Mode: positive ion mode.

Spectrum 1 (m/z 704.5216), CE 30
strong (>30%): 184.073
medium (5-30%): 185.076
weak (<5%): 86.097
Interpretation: Likely formula C38H74NO8P ([M+H]+, ion C38H75NO8P+). Class: Glycerophospholipids. Observed at 10.4 min.
Assigned peaks: 184.073 C5H15NO4P+

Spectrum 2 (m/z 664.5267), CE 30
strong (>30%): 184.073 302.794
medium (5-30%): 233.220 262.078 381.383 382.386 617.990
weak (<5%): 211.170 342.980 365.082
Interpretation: Lipid: PC O-28:0 (C36H74NO7P, [M+H]+). Observed at 10.4 min.
Assigned peaks: 184.073 C5H15NO4P+ | 211.170 C13H23O2+

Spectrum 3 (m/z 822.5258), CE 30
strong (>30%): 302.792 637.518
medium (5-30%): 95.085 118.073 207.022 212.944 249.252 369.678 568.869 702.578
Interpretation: PS 39:6, C45H76NO10P, [M+H]+; phosphatidylserine by its class-specific fragments. Sum composition; the individual chains are not resolved. Observed at 10.4 min.
Assigned peaks: 95.085 C7H11+ | 207.022 C10H8O3P+ | 212.944 C3H2O9P+

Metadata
Instrument: Thermo Q Exactive HF-X Orbitrap
Study design: Hep3B liver cells expressing wild type or I148M mutant PNPLA3 were grown with or without oleic acid to study effects on the cellular lipidome. The design crosses genotype with oleic acid supplementation, with three biological replicates and technical injections each.
Run type: pooled QC
Method: data-dependent MS2, positive mode
This injection: material: Hep3B Cells; chromatography: Reversed phase; Thermo Accucore C30 (150 x 2.1mm,2.6um)
Study: Hep3B PNPLA3 wild type and PNPLA3(I148M) lipidomics
